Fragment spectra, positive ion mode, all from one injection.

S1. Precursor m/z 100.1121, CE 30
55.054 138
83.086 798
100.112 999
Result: The ion is C6H14N+. Likely class: Organonitrogen compounds.

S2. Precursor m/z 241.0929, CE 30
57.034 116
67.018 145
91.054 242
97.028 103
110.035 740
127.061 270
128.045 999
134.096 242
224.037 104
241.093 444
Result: The ion is C9H13N4O4+.
Candidates, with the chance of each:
- Acadesine, NC(=O)c1ncn(C2OC(CO)C(O)C2O)c1N as [M+H-H2O]+, p=0.30
- NC(=O)c1ncn(C2OC(CO)C3OC32)c1N as [M+H]+ (in silico), p=0.04
- NC(=O)c1ncn(C2=CC(O)C(CO)O2)c1N as [M+H]+ (in silico), p=0.03
- NC(=O)c1ncn(C2OC(CO)=CC2O)c1N as [M+H]+ (in silico), p=0.03
- not listed, p=0.60

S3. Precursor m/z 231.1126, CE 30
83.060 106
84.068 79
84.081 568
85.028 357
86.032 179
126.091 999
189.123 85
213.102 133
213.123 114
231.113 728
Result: Assigned ions: 213.102 C13H13N2O+, 126.091 C7H12NO+, 85.028 C4H5O2+, 84.081 C5H10N+. The ion is C13H15N2O2+.

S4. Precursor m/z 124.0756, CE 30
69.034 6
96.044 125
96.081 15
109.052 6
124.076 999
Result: Fragments: 96.081 C6H10N+, 96.044 C5H6NO+, 69.034 C4H5O+. Ion C7H10NO+, likely [M+H]+ of C7H9NO; structure open.

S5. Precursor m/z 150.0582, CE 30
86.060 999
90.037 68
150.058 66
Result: Fragments: 90.037 C3H8NS+, 86.060 C4H8NO+. The ion is C5H12NO2S+.

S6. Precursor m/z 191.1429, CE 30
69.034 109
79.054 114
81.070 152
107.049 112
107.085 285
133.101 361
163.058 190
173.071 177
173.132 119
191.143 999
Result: Main product ions: 173.132 C13H17+, 133.101 C10H13+, 107.085 C8H11+, 107.049 C7H7O+, 81.070 C6H9+, 79.054 C6H7+. The ion is C13H19O+.

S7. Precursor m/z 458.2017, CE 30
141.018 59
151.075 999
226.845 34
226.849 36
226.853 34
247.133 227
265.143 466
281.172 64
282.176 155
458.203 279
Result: Main product ions: 265.143 C15H21O4+, 247.133 C15H19O3+, 151.075 C9H11O2+, 141.018 C6H5O4+. Ion C21H32NO10+, likely [M+NH4]+ of C21H28O10; structure open. Likely class: Organooxygen compounds.
Candidates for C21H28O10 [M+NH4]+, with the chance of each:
- gamma-CEHC glucuronide, Cc1c(OC2OC(C(=O)O)C(O)C(O)C2O)cc2c(c1C)OC(C)(CCC(=O)O)CC2, p=0.45
- not listed, p=0.55

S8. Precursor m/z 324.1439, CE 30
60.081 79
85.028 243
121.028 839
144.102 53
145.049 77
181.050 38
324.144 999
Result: The ion is C16H22NO6+.
